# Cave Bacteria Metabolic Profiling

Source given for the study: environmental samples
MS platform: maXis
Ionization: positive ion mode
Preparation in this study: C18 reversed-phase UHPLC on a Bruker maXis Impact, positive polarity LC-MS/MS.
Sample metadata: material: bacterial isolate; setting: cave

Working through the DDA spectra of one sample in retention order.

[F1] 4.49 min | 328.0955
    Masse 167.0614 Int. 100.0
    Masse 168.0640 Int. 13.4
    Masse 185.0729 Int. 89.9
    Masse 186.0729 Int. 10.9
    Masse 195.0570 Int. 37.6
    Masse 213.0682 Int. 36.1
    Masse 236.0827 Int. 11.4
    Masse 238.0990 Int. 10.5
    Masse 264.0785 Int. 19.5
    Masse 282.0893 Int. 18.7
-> C16H14N3O5+; most likely C16H13N3O5 as [M+H]+. No structure assigned. Class: Carboxylic acids and derivatives.
Peak formulas, by exact mass: 167.0614: C11H7N2+; 185.0729: C11H9N2O+; 195.0570: C12H7N2O+; 213.0682: C12H9N2O2+; 236.0827: C14H10N3O+ loss of C2H4O4; 238.0990: C14H12N3O+ loss of C2H2O4; 264.0785: C15H10N3O2+ loss of CH2O2 + H2O; 282.0893: C15H12N3O3+ loss of CH2O2
Structure candidates for C16H13N3O5 [M+H]+, most likely first: O=C(O)CC(NC(=O)c1nccc2c1[nH]c1ccccc12)C(=O)O (in silico) (14%); O=C(O)CC(NC(=O)c1cc2c(cn1)[nH]c1ccccc12)C(=O)O (in silico) (7%); other (79%)

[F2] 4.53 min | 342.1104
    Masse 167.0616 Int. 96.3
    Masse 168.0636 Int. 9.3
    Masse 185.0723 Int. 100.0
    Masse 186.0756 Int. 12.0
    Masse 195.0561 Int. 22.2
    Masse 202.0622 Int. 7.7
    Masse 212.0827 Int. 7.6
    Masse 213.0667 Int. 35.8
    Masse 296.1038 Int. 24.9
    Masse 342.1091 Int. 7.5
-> C17H16N3O5+; most likely C17H15N3O5 as [M+H]+. No structure assigned. Class: Carboxylic acids and derivatives.
Peak formulas, by exact mass: 167.0616: C11H7N2+; 185.0723: C11H9N2O+; 195.0561: C12H7N2O+; 202.0622: C10H8N3O2+; 212.0827: C12H10N3O+; 213.0667: C12H9N2O2+; 296.1038: C16H14N3O3+ loss of CH2O2; 342.1091: C17H16N3O5+ (precursor)
Structure candidates for C17H15N3O5 [M+H]+, most likely first: O=C(O)CCC(NC(=O)c1cc2c(cn1)[nH]c1ccccc12)C(=O)O (in silico) (12%); O=C(O)CCC(NC(=O)c1nccc2c1[nH]c1ccccc12)C(=O)O (in silico) (8%); other (80%)

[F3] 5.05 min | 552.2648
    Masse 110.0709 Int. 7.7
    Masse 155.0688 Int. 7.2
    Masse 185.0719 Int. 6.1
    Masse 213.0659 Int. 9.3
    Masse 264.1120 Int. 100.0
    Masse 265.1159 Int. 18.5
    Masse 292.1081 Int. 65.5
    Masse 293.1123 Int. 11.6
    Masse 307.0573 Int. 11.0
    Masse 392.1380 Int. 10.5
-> Ion formula C24H42NO13+; adduct and structure open. Another ion of the same compound would help confirm this.
Peak formulas, by exact mass: 155.0688: C8H11O3+; 392.1380: C12H26NO13+

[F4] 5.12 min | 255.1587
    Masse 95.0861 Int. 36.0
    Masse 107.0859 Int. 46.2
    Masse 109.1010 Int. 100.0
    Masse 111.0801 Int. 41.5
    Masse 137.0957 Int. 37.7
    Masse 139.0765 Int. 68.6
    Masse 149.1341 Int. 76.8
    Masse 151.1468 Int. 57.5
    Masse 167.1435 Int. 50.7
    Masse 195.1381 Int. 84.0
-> Ion formula C14H23O4+; adduct and structure open.
Peak formulas, by exact mass: 95.0861: C7H11+; 107.0859: C8H11+; 109.1010: C8H13+; 111.0801: C7H11O+; 137.0957: C9H13O+; 139.0765: C8H11O2+; 149.1341: C11H17+; 151.1468: C11H19+; 167.1435: C11H19O+ loss of C3H4O3; 195.1381: C12H19O2+ loss of C2H4O2

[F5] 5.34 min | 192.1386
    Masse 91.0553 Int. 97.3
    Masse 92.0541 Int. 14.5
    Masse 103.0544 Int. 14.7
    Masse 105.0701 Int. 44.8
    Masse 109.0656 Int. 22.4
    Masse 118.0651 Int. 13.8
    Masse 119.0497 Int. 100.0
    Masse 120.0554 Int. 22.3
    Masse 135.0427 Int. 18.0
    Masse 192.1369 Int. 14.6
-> C12H18NO+; most likely C12H17NO as [M+H]+. No structure assigned.
Peak formulas, by exact mass: 91.0553: C7H7+; 103.0544: C8H7+ loss of C4H11NO; 105.0701: C8H9+ loss of C4H9NO; 109.0656: C7H9O+ loss of C5H9N; 118.0651: C8H8N+ loss of C4H10O; 119.0497: C8H7O+ loss of C4H11N; 192.1369: C12H18NO+ (precursor)
Structure candidates for C12H17NO [M+H]+, most likely first: DEET, CCN(CC)C(=O)c1cccc(C)c1 (26%); other (74%)

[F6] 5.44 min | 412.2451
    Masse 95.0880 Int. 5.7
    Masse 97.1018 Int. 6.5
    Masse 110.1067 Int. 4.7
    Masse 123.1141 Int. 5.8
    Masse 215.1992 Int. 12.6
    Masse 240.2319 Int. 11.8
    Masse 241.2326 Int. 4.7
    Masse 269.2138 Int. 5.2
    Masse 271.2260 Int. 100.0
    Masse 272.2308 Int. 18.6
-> Lipid: LPE 13:0 (C18H38NO7P, [M+H]+). Branching and the place of the chain on the backbone are not determined.
Peak formulas, by exact mass: 97.1018: C7H13+; 215.1992: C13H27O2+; 240.2319: C15H30NO+; 269.2138: C16H29O3+; 271.2260: C16H31O3+

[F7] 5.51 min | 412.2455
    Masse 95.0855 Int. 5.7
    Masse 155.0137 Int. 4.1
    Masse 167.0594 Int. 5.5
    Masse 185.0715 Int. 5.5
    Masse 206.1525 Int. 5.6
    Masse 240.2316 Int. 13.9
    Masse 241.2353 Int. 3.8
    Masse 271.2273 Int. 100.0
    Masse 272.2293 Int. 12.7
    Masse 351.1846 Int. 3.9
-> lysophosphatidylethanolamine; LPE 13:0; C18H38NO7P; [M+H]+.
Peak formulas, by exact mass: 95.0855: C7H11+; 206.1525: C13H20NO+; 240.2316: C15H30NO+; 271.2273: C16H31O3+

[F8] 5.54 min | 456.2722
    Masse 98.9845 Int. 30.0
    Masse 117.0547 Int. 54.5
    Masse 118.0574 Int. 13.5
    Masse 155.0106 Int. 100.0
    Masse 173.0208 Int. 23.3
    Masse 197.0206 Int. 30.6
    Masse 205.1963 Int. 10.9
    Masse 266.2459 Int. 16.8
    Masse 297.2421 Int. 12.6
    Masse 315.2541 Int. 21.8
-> Ion formula C20H43NO8P+; adduct and structure open. Class: Glycerophospholipids.
Peak formulas, by exact mass: 98.9845: H4O4P+; 117.0547: C5H9O3+; 155.0106: C3H8O5P+; 173.0208: C3H10O6P+; 197.0206: C5H10O6P+; 205.1963: C15H25+; 266.2459: C17H32NO+; 297.2421: C18H33O3+; 315.2541: C18H35O4+

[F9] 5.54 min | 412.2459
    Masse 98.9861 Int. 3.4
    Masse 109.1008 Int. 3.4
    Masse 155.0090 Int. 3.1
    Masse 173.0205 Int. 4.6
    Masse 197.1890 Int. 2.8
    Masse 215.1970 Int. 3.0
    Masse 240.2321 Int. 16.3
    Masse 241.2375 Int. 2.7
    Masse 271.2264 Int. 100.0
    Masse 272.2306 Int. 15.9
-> [M+H]+ of LPE 13:0, C18H38NO7P (rule-based lipid annotation).
Peak formulas, by exact mass: 173.0205: C3H10O6P+; 240.2321: C15H30NO+; 271.2264: C16H31O3+

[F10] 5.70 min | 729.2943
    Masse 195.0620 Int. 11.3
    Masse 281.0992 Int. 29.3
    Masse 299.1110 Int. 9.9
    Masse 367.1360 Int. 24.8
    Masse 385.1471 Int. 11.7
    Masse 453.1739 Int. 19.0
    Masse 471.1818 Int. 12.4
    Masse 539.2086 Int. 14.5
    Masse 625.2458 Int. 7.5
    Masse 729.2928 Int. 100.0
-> C32H50NaO17+; most likely C32H50O17 as [M+Na]+. No structure assigned. Class: Carboxylic acids and derivatives.
Peak formulas, by exact mass: 195.0620: C8H12NaO4+; 729.2928: C32H50NaO17+ (precursor)
Structure candidates for C32H50O17 [M+Na]+, most likely first: CC(O)CC(=O)OC(C)CC(=O)OC(C)CC(=O)OC(C)CC(=O)OC(C)CC(=O)OC(C)CC(=O)OC(C)CC(=O)OC(C)CC(=O)O (in silico) (23%); other (77%)

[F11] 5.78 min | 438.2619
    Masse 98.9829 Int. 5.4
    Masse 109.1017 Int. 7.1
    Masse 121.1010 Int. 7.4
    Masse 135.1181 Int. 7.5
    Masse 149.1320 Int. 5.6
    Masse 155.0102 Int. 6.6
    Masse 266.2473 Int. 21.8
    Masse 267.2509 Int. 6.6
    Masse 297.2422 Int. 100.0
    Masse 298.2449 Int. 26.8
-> LPE 15:1, C20H40NO7P, [M+H]+; lysophosphatidylethanolamine by its class-specific fragments. The chain is known only by its carbons and double bonds.
Peak formulas, by exact mass: 98.9829: H4O4P+; 109.1017: C8H13+; 121.1010: C9H13+; 135.1181: C10H15+; 149.1320: C11H17+; 155.0102: C3H8O5P+; 266.2473: C17H32NO+; 297.2422: C18H33O3+

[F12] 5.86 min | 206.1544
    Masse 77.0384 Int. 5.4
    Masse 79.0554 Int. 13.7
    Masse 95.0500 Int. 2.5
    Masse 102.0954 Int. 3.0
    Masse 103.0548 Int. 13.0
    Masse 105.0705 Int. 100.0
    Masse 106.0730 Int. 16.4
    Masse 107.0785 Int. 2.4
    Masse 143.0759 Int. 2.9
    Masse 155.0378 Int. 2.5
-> Ion formula C13H20NO+; adduct and structure open.
Peak formulas, by exact mass: 77.0384: C6H5+; 79.0554: C6H7+; 103.0548: C8H7+; 105.0705: C8H9+

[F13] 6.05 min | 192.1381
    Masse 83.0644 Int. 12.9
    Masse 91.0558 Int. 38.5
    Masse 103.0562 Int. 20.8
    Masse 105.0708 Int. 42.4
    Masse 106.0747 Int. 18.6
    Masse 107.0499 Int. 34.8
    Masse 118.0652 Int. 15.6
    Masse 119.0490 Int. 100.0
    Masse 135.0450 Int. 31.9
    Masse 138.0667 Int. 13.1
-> C12H18NO+; most likely C12H17NO as [M+H]+. No structure assigned.
Peak formulas, by exact mass: 91.0558: C7H7+; 105.0708: C8H9+ loss of C4H9NO; 107.0499: C7H7O+ loss of C5H11N; 118.0652: C8H8N+ loss of C4H10O; 119.0490: C8H7O+ loss of C4H11N
Structure candidates for C12H17NO [M+H]+, most likely first: DEET, CCN(CC)C(=O)c1cccc(C)c1 (35%); other (65%)

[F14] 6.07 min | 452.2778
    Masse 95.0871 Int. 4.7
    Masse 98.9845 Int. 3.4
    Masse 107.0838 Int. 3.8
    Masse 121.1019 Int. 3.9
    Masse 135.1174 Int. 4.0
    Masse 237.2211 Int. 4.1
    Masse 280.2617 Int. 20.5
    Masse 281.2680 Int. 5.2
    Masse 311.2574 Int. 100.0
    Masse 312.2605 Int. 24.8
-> [M+H]+ of LPE 16:1, C21H42NO7P (rule-based lipid annotation). The chain is known only by its carbons and double bonds.
Peak formulas, by exact mass: 95.0871: C7H11+; 135.1174: C10H15+; 237.2211: C16H29O+; 280.2617: C18H34NO+; 311.2574: C19H35O3+

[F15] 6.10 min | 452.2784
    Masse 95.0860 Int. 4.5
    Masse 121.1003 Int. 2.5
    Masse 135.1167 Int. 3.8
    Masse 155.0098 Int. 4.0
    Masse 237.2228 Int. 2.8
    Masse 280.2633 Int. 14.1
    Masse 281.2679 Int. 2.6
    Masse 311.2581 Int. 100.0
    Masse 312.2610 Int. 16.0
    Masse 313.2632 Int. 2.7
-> Lipid: LPE 16:1 (C21H42NO7P, [M+H]+).
Peak formulas, by exact mass: 95.0860: C7H11+; 155.0098: C3H8O5P+; 280.2633: C18H34NO+; 311.2581: C19H35O3+

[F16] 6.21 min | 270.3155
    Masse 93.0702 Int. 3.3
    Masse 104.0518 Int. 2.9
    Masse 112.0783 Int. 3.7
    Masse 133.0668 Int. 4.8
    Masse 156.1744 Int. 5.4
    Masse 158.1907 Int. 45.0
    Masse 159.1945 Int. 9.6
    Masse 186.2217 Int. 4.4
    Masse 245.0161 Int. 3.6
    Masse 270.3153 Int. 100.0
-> Ion formula C18H40N+; adduct and structure open.
Peak formulas, by exact mass: 156.1744: C10H22N+; 158.1907: C10H24N+; 186.2217: C12H28N+ loss of C6H12; 270.3153: C18H40N+ (precursor)

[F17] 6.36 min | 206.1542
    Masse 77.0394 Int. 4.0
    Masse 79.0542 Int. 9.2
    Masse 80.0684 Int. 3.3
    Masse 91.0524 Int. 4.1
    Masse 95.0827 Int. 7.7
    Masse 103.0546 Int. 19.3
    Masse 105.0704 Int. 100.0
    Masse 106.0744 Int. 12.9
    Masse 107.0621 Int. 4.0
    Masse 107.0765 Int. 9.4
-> Ion formula C13H20NO+; adduct and structure open.
Peak formulas, by exact mass: 79.0542: C6H7+; 91.0524: C7H7+; 103.0546: C8H7+; 105.0704: C8H9+

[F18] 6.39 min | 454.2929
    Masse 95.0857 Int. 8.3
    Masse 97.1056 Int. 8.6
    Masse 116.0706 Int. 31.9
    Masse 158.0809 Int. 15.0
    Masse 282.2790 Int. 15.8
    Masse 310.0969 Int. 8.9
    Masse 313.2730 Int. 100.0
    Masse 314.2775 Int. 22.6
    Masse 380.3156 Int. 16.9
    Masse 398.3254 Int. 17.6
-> Level 3: LPE 16:0 | C21H44NO7P | [M+H]+.
Peak formulas, by exact mass: 95.0857: C7H11+; 116.0706: C5H10NO2+; 158.0809: C7H12NO3+; 282.2790: C18H36NO+; 313.2730: C19H37O3+

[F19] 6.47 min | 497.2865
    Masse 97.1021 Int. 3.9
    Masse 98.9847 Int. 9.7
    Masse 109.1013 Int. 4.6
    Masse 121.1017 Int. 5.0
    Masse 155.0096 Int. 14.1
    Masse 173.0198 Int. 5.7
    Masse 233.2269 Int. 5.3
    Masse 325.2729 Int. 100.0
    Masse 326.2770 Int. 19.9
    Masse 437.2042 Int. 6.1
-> C23H46O9P+; most likely C23H45O9P as [M+H]+. No structure assigned.
Peak formulas, by exact mass: 98.9847: H4O4P+; 109.1013: C8H13+; 121.1017: C9H13+; 155.0096: C3H8O5P+; 173.0198: C3H10O6P+; 233.2269: C17H29+; 325.2729: C20H37O3+

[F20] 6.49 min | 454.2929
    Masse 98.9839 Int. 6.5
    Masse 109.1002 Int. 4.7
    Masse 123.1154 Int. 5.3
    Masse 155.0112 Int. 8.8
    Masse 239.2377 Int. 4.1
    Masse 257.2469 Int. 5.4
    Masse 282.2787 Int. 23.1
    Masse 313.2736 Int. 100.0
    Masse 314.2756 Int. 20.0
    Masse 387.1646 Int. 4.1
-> lysophosphatidylethanolamine; LPE 16:0; C21H44NO7P; [M+H]+. Branching and the place of the chain on the backbone are not determined.
Peak formulas, by exact mass: 98.9839: H4O4P+; 109.1002: C8H13+; 123.1154: C9H15+; 239.2377: C16H31O+; 257.2469: C16H33O2+; 282.2787: C18H36NO+; 313.2736: C19H37O3+

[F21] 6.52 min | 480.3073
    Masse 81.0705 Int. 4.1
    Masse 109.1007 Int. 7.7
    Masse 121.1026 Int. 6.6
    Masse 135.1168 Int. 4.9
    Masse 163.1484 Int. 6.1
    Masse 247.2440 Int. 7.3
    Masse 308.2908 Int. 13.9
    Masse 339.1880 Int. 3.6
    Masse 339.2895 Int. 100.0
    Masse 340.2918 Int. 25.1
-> Lipid: LPE 18:1 (C23H46NO7P, [M+H]+). Double-bond position and branching are not determined.
Peak formulas, by exact mass: 81.0705: C6H9+; 109.1007: C8H13+; 121.1026: C9H13+; 135.1168: C10H15+; 163.1484: C12H19+; 247.2440: C18H31+; 339.2895: C21H39O3+

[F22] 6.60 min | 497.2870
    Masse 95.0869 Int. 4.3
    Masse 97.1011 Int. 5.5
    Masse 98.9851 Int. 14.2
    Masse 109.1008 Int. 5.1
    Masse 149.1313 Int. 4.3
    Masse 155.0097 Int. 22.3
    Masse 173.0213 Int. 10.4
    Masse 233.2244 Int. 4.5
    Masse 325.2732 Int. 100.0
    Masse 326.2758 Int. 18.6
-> C23H46O9P+; most likely C23H45O9P as [M+H]+. No structure assigned. Class: Glycerophospholipids.
Peak formulas, by exact mass: 95.0869: C7H11+; 97.1011: C7H13+; 98.9851: H4O4P+; 109.1008: C8H13+; 149.1313: C11H17+; 155.0097: C3H8O5P+; 233.2244: C17H29+; 325.2732: C20H37O3+

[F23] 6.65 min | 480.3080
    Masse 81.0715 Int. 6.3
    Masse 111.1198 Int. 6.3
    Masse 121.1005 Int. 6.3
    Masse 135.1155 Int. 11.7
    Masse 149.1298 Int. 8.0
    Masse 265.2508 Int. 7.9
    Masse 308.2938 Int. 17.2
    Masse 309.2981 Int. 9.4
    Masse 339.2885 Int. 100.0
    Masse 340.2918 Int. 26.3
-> Fragments are those of a lysophosphatidylethanolamine. Mass fits LPE 18:1, C23H46NO7P, as [M+H]+.
Peak formulas, by exact mass: 81.0715: C6H9+; 121.1005: C9H13+; 135.1155: C10H15+; 265.2508: C18H33O+; 308.2938: C20H38NO+; 339.2885: C21H39O3+

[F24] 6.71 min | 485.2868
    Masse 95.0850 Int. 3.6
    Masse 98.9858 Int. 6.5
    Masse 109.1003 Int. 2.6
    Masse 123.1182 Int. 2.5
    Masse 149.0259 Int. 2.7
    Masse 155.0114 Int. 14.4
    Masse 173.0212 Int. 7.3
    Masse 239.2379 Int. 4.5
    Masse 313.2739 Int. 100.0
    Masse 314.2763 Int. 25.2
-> C22H45O9P, [M+H]+: LPG 16:0 or an isomer (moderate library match).
Peak formulas, by exact mass: 109.1003: C8H13+; 173.0212: C3H10O6P+; 239.2379: C16H31O+; 313.2739: C19H37O3+

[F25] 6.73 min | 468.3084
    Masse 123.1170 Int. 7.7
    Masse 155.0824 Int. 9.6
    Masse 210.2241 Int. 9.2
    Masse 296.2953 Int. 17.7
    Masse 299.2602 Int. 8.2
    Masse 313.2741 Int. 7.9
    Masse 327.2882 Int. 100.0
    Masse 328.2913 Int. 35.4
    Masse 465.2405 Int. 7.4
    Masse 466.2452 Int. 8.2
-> lysophosphatidylethanolamine; LPE 17:0; C22H46NO7P; [M+H]+. Branching and the place of the chain on the backbone are not determined.
Peak formulas, by exact mass: 123.1170: C9H15+; 155.0824: C5H16O3P+; 210.2241: C14H28N+; 296.2953: C19H38NO+; 299.2602: C18H35O3+; 313.2741: C19H37O3+; 327.2882: C20H39O3+

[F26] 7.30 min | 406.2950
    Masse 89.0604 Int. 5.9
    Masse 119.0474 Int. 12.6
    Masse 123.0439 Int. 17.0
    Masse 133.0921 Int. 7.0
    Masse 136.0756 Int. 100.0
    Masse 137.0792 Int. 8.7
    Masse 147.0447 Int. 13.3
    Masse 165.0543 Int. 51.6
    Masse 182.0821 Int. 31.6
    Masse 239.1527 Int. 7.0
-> Level 3: C24H39NO4 | [M+H]+ | Tyr-C15:0 or isomer | CCCCCCCCCCCCCCC(=O)NC(Cc1ccc(O)cc1)C(=O)O Chain isomers are possible. (Carboxylic acids and derivatives).
Peak formulas, by exact mass: 119.0474: C8H7O+; 123.0439: C7H7O2+; 136.0756: C8H10NO+; 147.0447: C9H7O2+; 165.0543: C9H9O3+; 182.0821: C9H12NO3+

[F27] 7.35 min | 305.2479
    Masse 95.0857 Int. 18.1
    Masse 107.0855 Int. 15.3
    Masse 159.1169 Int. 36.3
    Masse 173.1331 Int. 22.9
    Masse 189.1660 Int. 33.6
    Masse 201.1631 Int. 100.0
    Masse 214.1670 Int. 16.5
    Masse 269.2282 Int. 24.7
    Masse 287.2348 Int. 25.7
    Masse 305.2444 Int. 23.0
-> Ion formula C20H33O2+; adduct and structure open.
Peak formulas, by exact mass: 95.0857: C7H11+; 107.0855: C8H11+; 159.1169: C12H15+; 173.1331: C13H17+; 189.1660: C14H21+; 201.1631: C15H21+; 269.2282: C20H29+ loss of 2 H2O; 287.2348: C20H31O+ loss of H2O; 305.2444: C20H33O2+ (precursor)

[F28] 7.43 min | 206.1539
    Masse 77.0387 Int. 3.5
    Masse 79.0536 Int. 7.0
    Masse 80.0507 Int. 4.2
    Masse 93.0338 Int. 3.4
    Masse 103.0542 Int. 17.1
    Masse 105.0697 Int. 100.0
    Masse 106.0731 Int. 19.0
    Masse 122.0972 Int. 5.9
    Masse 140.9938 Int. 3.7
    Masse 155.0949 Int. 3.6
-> Ion formula C13H20NO+; adduct and structure open.
Peak formulas, by exact mass: 79.0536: C6H7+; 80.0507: C5H6N+; 103.0542: C8H7+; 105.0697: C8H9+; 122.0972: C8H12N+ loss of C5H8O

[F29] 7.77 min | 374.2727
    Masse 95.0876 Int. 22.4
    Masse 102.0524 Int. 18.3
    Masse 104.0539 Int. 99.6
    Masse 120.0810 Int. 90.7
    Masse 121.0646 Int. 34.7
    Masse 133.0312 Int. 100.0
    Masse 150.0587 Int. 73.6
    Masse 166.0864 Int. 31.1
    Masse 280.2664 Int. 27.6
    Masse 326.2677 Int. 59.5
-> C20H40NO3S+; most likely C20H39NO3S as [M+H]+. No structure assigned. Class: Carboxylic acids and derivatives.
Peak formulas, by exact mass: 104.0539: C4H10NS+; 120.0810: C8H10N+; 121.0646: C8H9O+; 133.0312: C5H9O2S+; 150.0587: C5H12NO2S+; 166.0864: C9H12NO2+; 280.2664: C18H34NO+ loss of C2H6O2S; 326.2677: C19H36NO3+ loss of CH4S
Structure candidates for C20H39NO3S [M+H]+, most likely first: 4-methylsulfanyl-2-(pentadecanoylamino)butanoic acid, CCCCCCCCCCCCCCC(=O)NC(CCSC)C(=O)O (in silico) (19%); other (81%)

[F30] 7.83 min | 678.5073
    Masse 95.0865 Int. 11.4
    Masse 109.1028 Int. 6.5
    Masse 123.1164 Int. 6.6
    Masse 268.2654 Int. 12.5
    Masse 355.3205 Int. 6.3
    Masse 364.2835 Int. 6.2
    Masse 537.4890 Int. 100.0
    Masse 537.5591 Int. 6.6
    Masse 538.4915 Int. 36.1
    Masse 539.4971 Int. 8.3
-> Fragments are those of a phosphatidylethanolamine. Mass fits PE 31:0, C36H72NO8P, as [M+H]+.
Peak formulas, by exact mass: 95.0865: C7H11+; 109.1028: C8H13+; 123.1164: C9H15+; 268.2654: C17H34NO+; 355.3205: C22H43O3+; 364.2835: C22H38NO3+; 537.4890: C34H65O4+
